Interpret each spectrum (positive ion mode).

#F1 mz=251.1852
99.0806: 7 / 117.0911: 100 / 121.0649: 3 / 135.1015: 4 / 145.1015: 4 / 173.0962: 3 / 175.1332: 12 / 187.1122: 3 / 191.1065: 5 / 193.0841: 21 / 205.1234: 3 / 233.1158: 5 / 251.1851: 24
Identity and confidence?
Main product ions: 175.1332 C9H19O3+, 135.1015 C6H15O3+, 117.0911 C6H13O2+, 99.0806 C6H11O+. Likely formula C12H26O5 ([M+H]+, ion C12H27O5+). Likely class: Organooxygen compounds. RT = 274 s.
Structure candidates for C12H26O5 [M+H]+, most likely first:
- Tetrapropylene glycol, CC(O)COC(C)COC(C)COC(C)CO 0.16
- 3-[3-[3-(3-hydroxypropoxy)propoxy]propoxy]propan-1-ol, OCCCOCCCOCCCOCCCO 0.07
- CC(O)COC(C)COCC(C)OCC(C)O 0.06
- CC(O)COCC(C)OC(C)COCC(C)O 0.04
- not listed 0.67

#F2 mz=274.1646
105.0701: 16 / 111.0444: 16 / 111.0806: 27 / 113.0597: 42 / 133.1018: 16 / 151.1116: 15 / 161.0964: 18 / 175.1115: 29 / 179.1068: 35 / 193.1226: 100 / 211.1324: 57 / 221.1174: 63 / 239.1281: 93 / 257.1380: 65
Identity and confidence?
Fragment formulas: 239.1281 C13H19O4+, 193.1226 C12H17O2+. Composition C13H24NO5+; not identified further. RT = 312 s

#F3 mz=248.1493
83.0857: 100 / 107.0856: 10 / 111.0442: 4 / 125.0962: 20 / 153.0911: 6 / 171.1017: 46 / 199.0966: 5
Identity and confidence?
Main product ions: 171.1017 C9H15O3+, 125.0962 C8H13O+, 107.0856 C8H11+, 83.0857 C6H11+. Likely formula C11H18O5 ([M+NH4]+, ion C11H22NO5+). RT = 298 s

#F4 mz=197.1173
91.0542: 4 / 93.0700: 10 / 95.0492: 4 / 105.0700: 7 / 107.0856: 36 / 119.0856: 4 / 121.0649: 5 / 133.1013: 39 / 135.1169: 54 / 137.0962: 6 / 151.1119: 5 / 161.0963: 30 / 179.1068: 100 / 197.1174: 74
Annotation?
The precursor loses H2O (water) to 179.1068. Level 2: Loliolide | C11H16O3 | [M+H]+ | CC1(C)CC(O)CC2(C)OC(=O)C=C12. Class: Organoheterocyclic compounds / Benzofurans. RT = 283 s

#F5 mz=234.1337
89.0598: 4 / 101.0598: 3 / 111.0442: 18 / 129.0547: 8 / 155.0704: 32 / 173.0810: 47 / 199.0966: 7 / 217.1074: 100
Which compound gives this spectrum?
Main product ions: 217.1074 C10H17O5+, 199.0966 C10H15O4+, 173.0810 C8H13O4+, 155.0704 C8H11O3+, 129.0547 C6H9O3+, 111.0442 C6H7O2+. Composition C10H20NO5+; not identified further. RT = 276 s

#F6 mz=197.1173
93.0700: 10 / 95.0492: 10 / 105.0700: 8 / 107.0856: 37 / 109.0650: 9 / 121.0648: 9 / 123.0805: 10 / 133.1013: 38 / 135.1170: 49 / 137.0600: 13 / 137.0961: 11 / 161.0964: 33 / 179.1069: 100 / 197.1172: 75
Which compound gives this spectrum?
[M+H]+ of Loliolide (C11H16O3); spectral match. CC1(C)CC(O)CC2(C)OC(=O)C=C12. Belongs to Organoheterocyclic compounds / Benzofurans. RT = 264 s

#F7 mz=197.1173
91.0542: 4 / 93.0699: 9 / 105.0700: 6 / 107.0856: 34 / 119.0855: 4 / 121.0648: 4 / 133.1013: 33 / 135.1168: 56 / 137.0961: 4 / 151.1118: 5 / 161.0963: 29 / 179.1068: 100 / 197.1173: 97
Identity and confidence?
Loliolide, C11H16O3, [M+H]+, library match (level 2). SMILES CC1(C)CC(O)CC2(C)OC(=O)C=C12. Compound class: Organoheterocyclic compounds / Benzofurans. RT = 295 s

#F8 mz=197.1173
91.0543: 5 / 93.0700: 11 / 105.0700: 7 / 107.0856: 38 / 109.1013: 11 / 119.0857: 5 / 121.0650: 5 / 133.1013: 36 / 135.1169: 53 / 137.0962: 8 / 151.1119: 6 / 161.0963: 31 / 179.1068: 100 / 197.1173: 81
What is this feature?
Loliolide, C11H16O3, [M+H]+, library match (level 2). SMILES CC1(C)CC(O)CC2(C)OC(=O)C=C12. Belongs to Benzofurans. RT = 319 s

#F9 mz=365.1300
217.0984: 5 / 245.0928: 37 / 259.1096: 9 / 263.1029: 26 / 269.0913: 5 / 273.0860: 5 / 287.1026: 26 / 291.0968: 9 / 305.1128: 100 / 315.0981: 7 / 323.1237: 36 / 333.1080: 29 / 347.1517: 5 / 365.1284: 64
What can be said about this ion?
Not annotated. RT = 258 s

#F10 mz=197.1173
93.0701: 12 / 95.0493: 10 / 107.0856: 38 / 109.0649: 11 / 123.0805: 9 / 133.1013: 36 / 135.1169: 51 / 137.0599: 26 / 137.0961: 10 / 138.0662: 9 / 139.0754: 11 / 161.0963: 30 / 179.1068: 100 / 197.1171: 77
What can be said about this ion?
Losses: H2O (water) to 179.1068. Loliolide, C11H16O3, [M+H]+, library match (level 2). SMILES CC1(C)CC(O)CC2(C)OC(=O)C=C12. (Organoheterocyclic compounds > Benzofurans). RT = 257 s

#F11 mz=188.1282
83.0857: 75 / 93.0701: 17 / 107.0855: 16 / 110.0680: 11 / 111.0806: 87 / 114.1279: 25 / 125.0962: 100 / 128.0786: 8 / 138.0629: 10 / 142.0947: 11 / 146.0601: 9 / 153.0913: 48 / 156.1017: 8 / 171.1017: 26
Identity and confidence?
Assigned ions: 171.1017 C9H15O3+, 153.0913 C9H13O2+, 125.0962 C8H13O+, 111.0806 C7H11O+, 93.0701 C7H9+, 83.0857 C6H11+. Composition C9H18NO3+; not identified further. Likely class: Lactones. RT = 258 s

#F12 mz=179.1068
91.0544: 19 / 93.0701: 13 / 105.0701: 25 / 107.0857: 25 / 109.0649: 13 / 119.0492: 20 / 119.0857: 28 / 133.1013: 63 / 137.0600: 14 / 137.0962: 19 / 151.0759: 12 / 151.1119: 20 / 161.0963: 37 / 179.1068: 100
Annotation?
Assigned ions: 161.0963 C11H13O+, 151.1119 C10H15O+, 133.1013 C10H13+, 119.0857 C9H11+, 107.0857 C8H11+, 105.0701 C8H9+. Composition C11H15O2+; not identified further. RT = 290 s

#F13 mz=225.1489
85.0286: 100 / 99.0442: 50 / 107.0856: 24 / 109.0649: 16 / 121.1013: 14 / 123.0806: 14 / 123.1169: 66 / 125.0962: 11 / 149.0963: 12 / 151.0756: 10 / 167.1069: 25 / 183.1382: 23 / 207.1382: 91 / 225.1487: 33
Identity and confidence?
Peaks explained: 207.1382 C13H19O2+, 123.1169 C9H15+, 99.0442 C5H7O2+, 85.0286 C4H5O2+. Composition C13H21O3+; not identified further. RT = 310 s

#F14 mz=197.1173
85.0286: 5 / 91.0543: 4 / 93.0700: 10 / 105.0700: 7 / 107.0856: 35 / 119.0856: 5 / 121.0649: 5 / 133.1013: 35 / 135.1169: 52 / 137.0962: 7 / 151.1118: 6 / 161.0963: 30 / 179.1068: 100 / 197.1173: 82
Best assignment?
Fragments: 179.1068 C11H15O2+, 135.1169 C10H15+, 133.1013 C10H13+, 107.0856 C8H11+. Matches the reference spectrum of Loliolide. Formula C11H16O3, ion [M+H]+, structure CC1(C)CC(O)CC2(C)OC(=O)C=C12. Belongs to Organoheterocyclic compounds / Benzofurans. RT = 301 s

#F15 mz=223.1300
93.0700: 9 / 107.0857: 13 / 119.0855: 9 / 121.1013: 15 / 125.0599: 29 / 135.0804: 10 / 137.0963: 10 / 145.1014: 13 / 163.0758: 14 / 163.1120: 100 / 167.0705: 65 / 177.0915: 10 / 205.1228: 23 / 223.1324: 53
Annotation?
Main product ions: 167.0705 C9H11O3+, 163.1120 C11H15O+. Composition C13H19O3+; not identified further. RT = 292 s

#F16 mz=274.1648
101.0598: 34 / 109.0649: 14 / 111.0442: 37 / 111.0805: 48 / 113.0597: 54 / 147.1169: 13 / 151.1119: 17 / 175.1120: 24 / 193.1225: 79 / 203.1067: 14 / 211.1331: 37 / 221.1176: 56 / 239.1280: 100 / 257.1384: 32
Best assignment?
Peaks explained: 239.1280 C13H19O4+, 221.1176 C13H17O3+, 211.1331 C12H19O3+, 193.1225 C12H17O2+, 113.0597 C6H9O2+, 111.0805 C7H11O+. Likely formula C13H20O5 ([M+NH4]+, ion C13H24NO5+). RT = 300 s.
Structure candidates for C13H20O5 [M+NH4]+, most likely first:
- CC1CC(C)(C2OC(=O)C(C)C(O)C2C)OC1=O 0.37
- CC(=O)C1(C)CC2(O)CC(C)(C(C)=O)OC2(C)O1 0.08
- not listed 0.55

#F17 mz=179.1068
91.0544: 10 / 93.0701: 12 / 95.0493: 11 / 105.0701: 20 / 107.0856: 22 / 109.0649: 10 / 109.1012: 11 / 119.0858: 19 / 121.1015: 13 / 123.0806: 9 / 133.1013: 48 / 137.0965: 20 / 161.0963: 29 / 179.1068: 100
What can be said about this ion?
Fragment formulas: 161.0963 C11H13O+, 137.0965 C9H13O+, 133.1013 C10H13+, 119.0858 C9H11+, 107.0856 C8H11+, 105.0701 C8H9+. Composition C11H15O2+; not identified further. RT = 309 s

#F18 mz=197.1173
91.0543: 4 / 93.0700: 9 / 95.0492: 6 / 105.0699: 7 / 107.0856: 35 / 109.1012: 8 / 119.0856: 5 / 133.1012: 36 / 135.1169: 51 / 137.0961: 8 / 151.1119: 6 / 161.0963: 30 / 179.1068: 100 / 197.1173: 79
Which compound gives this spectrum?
Fragments: 179.1068 C11H15O2+, 135.1169 C10H15+. Level 2: Loliolide | C11H16O3 | [M+H]+ | CC1(C)CC(O)CC2(C)OC(=O)C=C12. Class: Organoheterocyclic compounds / Benzofurans. RT = 313 s

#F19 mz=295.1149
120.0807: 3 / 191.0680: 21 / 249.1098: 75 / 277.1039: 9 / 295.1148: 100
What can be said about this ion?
Composition C13H20NaO6+; not identified further. This ion alone may not settle the call. RT = 242 s

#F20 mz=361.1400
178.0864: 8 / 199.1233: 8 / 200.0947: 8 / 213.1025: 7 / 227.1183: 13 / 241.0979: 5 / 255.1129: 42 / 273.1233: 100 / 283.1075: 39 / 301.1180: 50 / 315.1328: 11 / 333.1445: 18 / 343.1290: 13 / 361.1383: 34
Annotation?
Peaks explained: 301.1180 C16H17N2O4+, 273.1233 C15H17N2O3+. Likely formula C18H20N2O6 ([M+H]+, ion C18H21N2O6+). RT = 322 s.
Structure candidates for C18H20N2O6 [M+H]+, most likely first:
- CC1=C(CCC(=O)O)C(=Cc2[nH]c(C=O)c(C)c2CCC(=O)O)NC1=O (in silico) 0.09
- Cc1c(-c2[nH]c(C=O)c(CCC(=O)O)c2C)[nH]c(C=O)c1CCC(=O)O (in silico) 0.03
- Cc1c(C=O)[nH]c(-c2[nH]c(C=O)c(C)c2CCC(=O)O)c1CCC(=O)O (in silico) 0.03
- not listed 0.85

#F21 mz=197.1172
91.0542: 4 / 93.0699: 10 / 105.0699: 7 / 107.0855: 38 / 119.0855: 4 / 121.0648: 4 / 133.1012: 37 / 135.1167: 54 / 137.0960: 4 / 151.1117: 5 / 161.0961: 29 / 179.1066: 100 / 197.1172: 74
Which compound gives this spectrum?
Assigned ions: 179.1066 C11H15O2+, 135.1167 C10H15+. Loliolide, C11H16O3, [M+H]+, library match (level 2). SMILES CC1(C)CC(O)CC2(C)OC(=O)C=C12. (Organoheterocyclic compounds > Benzofurans). RT = 271 s

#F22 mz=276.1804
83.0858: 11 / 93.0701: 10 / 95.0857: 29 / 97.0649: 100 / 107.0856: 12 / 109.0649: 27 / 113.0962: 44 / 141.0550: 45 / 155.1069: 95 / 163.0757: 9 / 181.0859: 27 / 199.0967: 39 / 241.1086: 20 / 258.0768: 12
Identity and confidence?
Fragment formulas: 155.1069 C9H15O2+, 141.0550 C7H9O3+, 113.0962 C7H13O+, 97.0649 C6H9O+. Likely formula C13H22O5 ([M+NH4]+, ion C13H26NO5+). RT = 280 s

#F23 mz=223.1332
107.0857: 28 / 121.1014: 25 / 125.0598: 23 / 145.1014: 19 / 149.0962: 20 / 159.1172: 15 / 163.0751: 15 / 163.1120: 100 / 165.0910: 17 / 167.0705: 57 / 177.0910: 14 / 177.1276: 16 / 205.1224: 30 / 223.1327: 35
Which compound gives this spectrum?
Fragments: 205.1224 C13H17O2+, 167.0705 C9H11O3+, 163.1120 C11H15O+. Composition C13H19O3+; not identified further. RT = 327 s

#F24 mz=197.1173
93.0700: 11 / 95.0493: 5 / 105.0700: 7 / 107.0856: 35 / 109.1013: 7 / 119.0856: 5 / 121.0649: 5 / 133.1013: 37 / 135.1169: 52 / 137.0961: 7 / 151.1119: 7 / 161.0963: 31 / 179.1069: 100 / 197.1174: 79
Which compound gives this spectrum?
Losses: H2O (water) to 179.1069. Loliolide, C11H16O3, [M+H]+, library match (level 2). SMILES CC1(C)CC(O)CC2(C)OC(=O)C=C12. Compound class: Organoheterocyclic compounds > Benzofurans. RT = 325 s

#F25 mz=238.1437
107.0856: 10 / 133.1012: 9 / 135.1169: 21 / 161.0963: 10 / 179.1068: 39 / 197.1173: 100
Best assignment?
Fragment formulas: 197.1173 C11H17O3+, 179.1068 C11H15O2+, 161.0963 C11H13O+, 135.1169 C10H15+, 133.1012 C10H13+, 107.0856 C8H11+. Composition C13H20NO3+; not identified further. RT = 271 s

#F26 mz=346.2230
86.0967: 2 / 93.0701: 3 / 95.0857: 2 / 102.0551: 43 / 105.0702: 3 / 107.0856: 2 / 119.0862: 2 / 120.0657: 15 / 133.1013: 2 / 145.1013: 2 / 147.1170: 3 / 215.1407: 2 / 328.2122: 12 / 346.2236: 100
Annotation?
Main product ions: 328.2122 C17H30NO5+, 147.1170 C11H15+, 120.0657 C4H10NO3+, 105.0702 C8H9+, 102.0551 C4H8NO2+, 93.0701 C7H9+. Likely formula C17H31NO6 ([M+H]+, ion C17H32NO6+). RT = 251 s

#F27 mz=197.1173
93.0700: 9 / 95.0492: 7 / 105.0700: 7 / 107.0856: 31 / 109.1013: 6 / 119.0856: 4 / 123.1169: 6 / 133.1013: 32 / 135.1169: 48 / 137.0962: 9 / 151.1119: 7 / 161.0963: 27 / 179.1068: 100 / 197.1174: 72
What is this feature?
Neutral losses: H2O (water) to 179.1068, H4O2 (two waters) to 161.0963. Loliolide, C11H16O3, [M+H]+, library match (level 2). SMILES CC1(C)CC(O)CC2(C)OC(=O)C=C12. (Benzofurans). RT = 307 s

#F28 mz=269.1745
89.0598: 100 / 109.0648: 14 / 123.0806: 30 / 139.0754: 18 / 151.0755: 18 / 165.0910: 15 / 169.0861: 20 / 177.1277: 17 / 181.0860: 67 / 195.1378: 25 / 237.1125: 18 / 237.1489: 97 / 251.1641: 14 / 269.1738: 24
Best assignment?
Assigned ions: 237.1489 C14H21O3+, 181.0860 C10H13O3+, 123.0806 C8H11O+. Composition C15H25O4+; not identified further. RT = 304 s

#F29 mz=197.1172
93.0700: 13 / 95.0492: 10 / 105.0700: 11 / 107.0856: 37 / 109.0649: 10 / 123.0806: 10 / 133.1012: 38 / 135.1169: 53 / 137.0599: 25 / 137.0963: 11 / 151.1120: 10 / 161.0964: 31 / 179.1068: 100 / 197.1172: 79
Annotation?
The precursor loses H2O (water) to 179.1068. Loliolide, C11H16O3, [M+H]+, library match (level 2). SMILES C12(C)CC(O)CC(C)(C)C1=CC(=O)O2. Compound class: Organoheterocyclic compounds / Benzofurans. RT = 250 s

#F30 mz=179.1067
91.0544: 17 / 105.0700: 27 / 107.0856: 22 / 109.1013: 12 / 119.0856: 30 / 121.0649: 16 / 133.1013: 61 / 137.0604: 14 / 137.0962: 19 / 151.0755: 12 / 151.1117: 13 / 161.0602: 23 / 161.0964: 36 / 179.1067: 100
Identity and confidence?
Composition C11H15O2+; not identified further. Co-elutes with F24, which gives this ion as a fragment: possibly formed in the source. RT = 325 s

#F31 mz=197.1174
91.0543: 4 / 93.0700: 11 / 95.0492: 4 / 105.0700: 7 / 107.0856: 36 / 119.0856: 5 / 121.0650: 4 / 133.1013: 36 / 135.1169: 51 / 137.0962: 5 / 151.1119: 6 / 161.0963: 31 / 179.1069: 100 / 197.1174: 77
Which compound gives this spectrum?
Losses: H2O (water) to 179.1069. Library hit: Loliolide; C11H16O3; [M+H]+; CC1(C)CC(O)CC2(C)OC(=O)C=C12. Compound class: Organoheterocyclic compounds / Benzofurans. RT = 289 s

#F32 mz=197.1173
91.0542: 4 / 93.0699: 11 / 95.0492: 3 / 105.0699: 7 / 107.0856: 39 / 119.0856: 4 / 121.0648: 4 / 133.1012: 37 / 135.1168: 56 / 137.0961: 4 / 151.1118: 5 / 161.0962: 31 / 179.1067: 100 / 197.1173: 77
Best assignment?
Neutral losses: H2O (water) to 179.1067, H4O2 (two waters) to 161.0962. [M+H]+, C11H16O3, CC1(C)CC(O)CC2(C)OC(=O)C=C12, Loliolide [level 2]. Compound class: Organoheterocyclic compounds / Benzofurans. RT = 277 s

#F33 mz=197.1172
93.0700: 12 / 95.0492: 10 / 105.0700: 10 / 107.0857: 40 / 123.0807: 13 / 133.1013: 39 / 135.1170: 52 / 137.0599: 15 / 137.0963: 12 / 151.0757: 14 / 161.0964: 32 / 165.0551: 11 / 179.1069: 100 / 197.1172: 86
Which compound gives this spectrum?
Fragments: 179.1069 C11H15O2+, 135.1170 C10H15+, 133.1013 C10H13+, 107.0857 C8H11+. [M+H]+, C11H16O3, CC1(C)CC(O)CC2(C)OC(=O)C=C12, Loliolide [level 2]. Class: Organoheterocyclic compounds / Benzofurans. RT = 245 s

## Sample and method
Organism or sample type: Pseudo-nitzschia galaxiae
Mass spectrometer: Q-Exactive
Study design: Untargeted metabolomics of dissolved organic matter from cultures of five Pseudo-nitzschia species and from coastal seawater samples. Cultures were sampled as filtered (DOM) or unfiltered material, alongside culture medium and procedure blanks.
Extract: unfiltered
Material: culture dissolved organic matter
Study: Pseudonitzschia Metabolomes
